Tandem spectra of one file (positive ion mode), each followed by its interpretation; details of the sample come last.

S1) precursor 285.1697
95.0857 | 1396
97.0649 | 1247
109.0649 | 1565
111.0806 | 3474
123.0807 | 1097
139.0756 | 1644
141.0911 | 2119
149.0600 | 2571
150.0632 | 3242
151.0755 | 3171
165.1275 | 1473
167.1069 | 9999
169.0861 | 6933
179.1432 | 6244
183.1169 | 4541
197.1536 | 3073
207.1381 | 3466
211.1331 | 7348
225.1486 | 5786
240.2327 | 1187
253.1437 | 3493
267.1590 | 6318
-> Composition C15H25O5+; not identified further. Estimated probability 0.99. It comes off at 9.9 min.
Annotated peaks: 267.1590 C15H23O4+ loss of H2O | 253.1437 C14H21O4+ loss of CH4O | 225.1486 C13H21O3+ loss of C2H4O2 | 211.1331 C12H19O3+ loss of C3H6O2 | 207.1381 C13H19O2+ loss of C2H6O3 | 197.1536 C12H21O2+ loss of C3H4O3 | 183.1169 C14H15+ | 179.1432 C12H19O+ | 169.0861 C9H13O3+ | 167.1069 C10H15O2+ | 165.1275 C11H17O+ | 151.0755 C9H11O2+ | 149.0600 C9H9O2+ | 141.0911 C8H13O2+ | 139.0756 C8H11O2+ | 123.0807 C8H11O+ | 111.0806 C7H11O+ | 109.0649 C7H9O+ | 97.0649 C6H9O+ | 95.0857 C7H11+

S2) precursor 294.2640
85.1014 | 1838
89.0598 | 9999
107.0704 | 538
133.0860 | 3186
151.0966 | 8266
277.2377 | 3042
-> C15H36NO4+; most likely C15H32O4 as [M+NH4]+. No structure assigned. Likely class: Organooxygen compounds. Estimated probability 0.99. It comes off at 9.9 min.
Annotated peaks: 277.2377 C15H33O4+ loss of NH3 | 151.0966 C6H15O4+ | 107.0704 C4H11O3+ | 85.1014 C6H13+
Structure candidates for C15H32O4 [M+NH4]+, most likely first: 2-[2-(2-nonoxyethoxy)ethoxy]ethanol, CCCCCCCCCOCCOCCOCCO: 0.45 | 2-[2-[2-(7-methyloctoxy)ethoxy]ethoxy]ethanol, CC(C)CCCCCCOCCOCCOCCO: 0.04 | other: 0.51

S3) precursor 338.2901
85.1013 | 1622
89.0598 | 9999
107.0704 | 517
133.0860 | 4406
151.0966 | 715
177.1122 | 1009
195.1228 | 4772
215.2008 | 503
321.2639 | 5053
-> C17H40NO5+; most likely C17H36O5 as [M+NH4]+. No structure assigned. Likely class: Organooxygen compounds. Estimated probability 1.00. It comes off at 9.9 min.
Annotated peaks: 321.2639 C17H37O5+ loss of NH3 | 195.1228 C8H19O5+ | 151.0966 C6H15O4+ | 107.0704 C4H11O3+ | 85.1013 C6H13+
Structure candidates for C17H36O5 [M+NH4]+, most likely first: 2-[2-[2-(2-nonoxyethoxy)ethoxy]ethoxy]ethanol, CCCCCCCCCOCCOCCOCCOCCO: 0.34 | 2-[2-[2-[2-(7-methyloctoxy)ethoxy]ethoxy]ethoxy]ethanol, CC(C)CCCCCCOCCOCCOCCOCCO: 0.06 | other: 0.60

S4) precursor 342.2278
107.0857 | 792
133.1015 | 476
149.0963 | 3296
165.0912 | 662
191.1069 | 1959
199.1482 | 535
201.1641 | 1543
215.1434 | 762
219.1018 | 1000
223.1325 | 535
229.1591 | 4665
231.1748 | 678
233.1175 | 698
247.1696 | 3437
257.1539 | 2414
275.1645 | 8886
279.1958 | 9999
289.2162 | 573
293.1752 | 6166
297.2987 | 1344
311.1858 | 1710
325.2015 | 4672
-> C18H32NO5+; most likely C18H28O5 as [M+NH4]+. No structure assigned. Estimated probability 0.99. It comes off at 9.9 min.
Annotated peaks: 325.2015 C18H29O5+ loss of NH3 | 311.1858 C17H27O5+ loss of CH5N | 293.1752 C17H25O4+ loss of CH7NO | 279.1958 C17H27O3+ loss of CH5NO2 | 275.1645 C17H23O3+ loss of CH9NO2 | 257.1539 C17H21O2+ loss of CH11NO3 | 247.1696 C16H23O2+ loss of C2H9NO3 | 231.1748 C16H23O+ | 229.1591 C16H21O+ | 223.1325 C13H19O3+ | 215.1434 C15H19O+ | 201.1641 C15H21+ | 199.1482 C15H19+ | 165.0912 C10H13O2+ | 149.0963 C10H13O+ | 133.1015 C10H13+ | 107.0857 C8H11+

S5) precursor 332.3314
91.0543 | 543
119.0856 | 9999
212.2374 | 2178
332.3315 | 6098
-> Composition C23H42N+; not identified further. Likely class: Benzene and substituted derivatives. Estimated probability 1.00. It comes off at 9.9 min.
Annotated peaks: 332.3315 C23H42N+ (precursor) | 212.2374 C14H30N+ | 119.0856 C9H11+ | 91.0543 C7H7+

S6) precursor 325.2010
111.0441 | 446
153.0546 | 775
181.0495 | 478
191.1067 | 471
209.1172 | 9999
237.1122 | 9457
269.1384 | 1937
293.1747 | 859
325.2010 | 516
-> Best ion formula, uncertain: C18H29O5+. Estimated probability 0.84. It comes off at 10.0 min.
Annotated peaks: 325.2010 C18H29O5+ (precursor) | 293.1747 C17H25O4+ loss of CH4O | 269.1384 C14H21O5+ loss of C4H8 | 237.1122 C13H17O4+ loss of C5H12O | 209.1172 C12H17O3+ | 191.1067 C12H15O2+ | 181.0495 C9H9O4+ | 153.0546 C8H9O3+ | 111.0441 C6H7O2+

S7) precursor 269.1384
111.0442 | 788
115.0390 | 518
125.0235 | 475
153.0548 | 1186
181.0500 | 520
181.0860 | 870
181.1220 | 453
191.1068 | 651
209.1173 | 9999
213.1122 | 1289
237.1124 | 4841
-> Composition C14H21O5+; not identified further. Estimated probability 1.00. It comes off at 10.0 min.
Annotated peaks: 237.1124 C13H17O4+ loss of CH4O | 213.1122 C11H17O4+ loss of C3H4O | 209.1173 C12H17O3+ loss of C2H4O2 | 191.1068 C12H15O2+ loss of C2H6O3 | 181.1220 C11H17O2+ loss of C3H4O3 | 181.0860 C10H13O3+ loss of C4H8O2 | 181.0500 C9H9O4+ loss of C5H12O | 153.0548 C8H9O3+ | 125.0235 C6H5O3+ | 115.0390 C5H7O3+ | 111.0442 C6H7O2+

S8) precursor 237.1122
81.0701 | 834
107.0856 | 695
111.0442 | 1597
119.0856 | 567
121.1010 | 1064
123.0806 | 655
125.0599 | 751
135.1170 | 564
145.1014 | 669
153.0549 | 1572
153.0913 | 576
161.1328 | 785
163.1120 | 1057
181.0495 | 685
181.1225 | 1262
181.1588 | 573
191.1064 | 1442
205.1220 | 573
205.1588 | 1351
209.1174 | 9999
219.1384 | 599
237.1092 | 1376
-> Composition C13H17O4+; not identified further. Estimated probability 0.99. May be an in-source fragment of S6. It comes off at 10.0 min.
Annotated peaks: 209.1174 C12H17O3+ loss of CO | 191.1064 C12H15O2+ loss of CH2O2 | 181.1225 C11H17O2+ loss of C2O2 | 181.0495 C9H9O4+ loss of C4H8 | 163.1120 C11H15O+ loss of C2H2O3 | 153.0913 C9H13O2+ loss of C4H4O2 | 153.0549 C8H9O3+ loss of C5H8O | 145.1014 C11H13+ loss of C2H4O4 | 135.1170 C10H15+ | 125.0599 C7H9O2+ | 123.0806 C8H11O+ | 121.1010 C9H13+ | 119.0856 C9H11+ | 111.0442 C6H7O2+ | 107.0856 C8H11+ | 81.0701 C6H9+

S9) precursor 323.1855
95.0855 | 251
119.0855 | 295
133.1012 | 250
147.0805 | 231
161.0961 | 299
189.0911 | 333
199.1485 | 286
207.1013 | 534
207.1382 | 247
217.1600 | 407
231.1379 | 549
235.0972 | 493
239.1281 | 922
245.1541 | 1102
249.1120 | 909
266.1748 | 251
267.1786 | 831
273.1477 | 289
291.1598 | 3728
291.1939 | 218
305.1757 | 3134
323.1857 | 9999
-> C18H27O5+; most likely C18H26O5 as [M+H]+. No structure assigned. Estimated probability 0.95. It comes off at 10.0 min.
Annotated peaks: 323.1857 C18H27O5+ (precursor) | 305.1757 C18H25O4+ loss of H2O | 291.1598 C17H23O4+ loss of CH4O | 249.1120 C14H17O4+ loss of C4H10O | 245.1541 C16H21O2+ loss of C2H6O3 | 239.1281 C13H19O4+ loss of C5H8O | 235.0972 C13H15O4+ loss of C5H12O | 231.1379 C15H19O2+ loss of C3H8O3 | 207.1382 C13H19O2+ | 207.1013 C12H15O3+ | 199.1485 C15H19+ | 189.0911 C12H13O2+ | 161.0961 C11H13O+ | 147.0805 C10H11O+ | 133.1012 C10H13+ | 119.0855 C9H11+ | 95.0855 C7H11+

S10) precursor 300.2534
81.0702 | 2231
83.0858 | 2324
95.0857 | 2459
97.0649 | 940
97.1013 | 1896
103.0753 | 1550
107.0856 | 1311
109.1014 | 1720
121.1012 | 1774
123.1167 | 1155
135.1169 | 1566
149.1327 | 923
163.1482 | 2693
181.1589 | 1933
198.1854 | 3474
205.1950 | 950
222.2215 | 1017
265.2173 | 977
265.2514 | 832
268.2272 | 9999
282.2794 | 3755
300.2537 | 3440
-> Composition C17H34NO3+; not identified further. Estimated probability 0.99. It comes off at 10.1 min.
Annotated peaks: 300.2537 C17H34NO3+ (precursor) | 268.2272 C16H30NO2+ loss of CH4O | 265.2173 C17H29O2+ loss of H2O + NH3 | 222.2215 C15H28N+ loss of C2H6O3 | 205.1950 C15H25+ loss of C2H9NO3 | 198.1854 C12H24NO+ | 181.1589 C12H21O+ | 163.1482 C12H19+ | 149.1327 C11H17+ | 135.1169 C10H15+ | 123.1167 C9H15+ | 121.1012 C9H13+ | 109.1014 C8H13+ | 107.0856 C8H11+ | 103.0753 C5H11O2+ | 97.1013 C7H13+ | 97.0649 C6H9O+ | 95.0857 C7H11+ | 83.0858 C6H11+ | 81.0702 C6H9+

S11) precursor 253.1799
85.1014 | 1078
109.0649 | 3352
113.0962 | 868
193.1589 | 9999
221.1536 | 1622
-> C15H25O3+; most likely C15H24O3 as [M+H]+. No structure assigned. Estimated probability 0.92. It comes off at 10.1 min.
Annotated peaks: 221.1536 C14H21O2+ loss of CH4O | 193.1589 C13H21O+ loss of C2H4O2 | 113.0962 C7H13O+ | 109.0649 C7H9O+ | 85.1014 C6H13+
Structure candidates for C15H24O3 [M+H]+, most likely first: methyl 4-heptanoylcyclohex-3-ene-1-carboxylate, CCCCCCC(=O)C1=CCC(C(=O)OC)CC1: 0.17 | methyl 3-heptanoylcyclohex-3-ene-1-carboxylate, CCCCCCC(=O)C1=CCCC(C(=O)OC)C1: 0.03 | other: 0.80

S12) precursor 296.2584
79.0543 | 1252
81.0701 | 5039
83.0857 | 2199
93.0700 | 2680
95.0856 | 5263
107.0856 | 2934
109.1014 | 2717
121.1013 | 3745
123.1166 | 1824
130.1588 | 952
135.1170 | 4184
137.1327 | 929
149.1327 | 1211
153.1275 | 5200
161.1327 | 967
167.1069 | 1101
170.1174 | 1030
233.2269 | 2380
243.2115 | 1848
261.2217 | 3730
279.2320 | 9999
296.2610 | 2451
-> Composition C18H34NO2+; not identified further. Estimated probability 1.00. It comes off at 10.2 min.
Annotated peaks: 296.2610 C18H34NO2+ (precursor) | 279.2320 C18H31O2+ loss of NH3 | 261.2217 C18H29O+ loss of H2O + NH3 | 243.2115 C18H27+ loss of 2 H2O + NH3 | 233.2269 C17H29+ loss of CH5NO2 | 170.1174 C9H16NO2+ | 167.1069 C10H15O2+ | 161.1327 C12H17+ | 153.1275 C10H17O+ | 149.1327 C11H17+ | 137.1327 C10H17+ | 135.1170 C10H15+ | 130.1588 C8H20N+ | 123.1166 C9H15+ | 121.1013 C9H13+ | 109.1014 C8H13+ | 107.0856 C8H11+ | 95.0856 C7H11+ | 93.0700 C7H9+ | 83.0857 C6H11+ | 81.0701 C6H9+ | 79.0543 C6H7+

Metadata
Source given for the study: Ocean Environmental Samples
Acquired on: Q Exactive
Method: Q Exactive LC-MS
Data set: 220420 PlumesBlooms EnvMetabOrbi
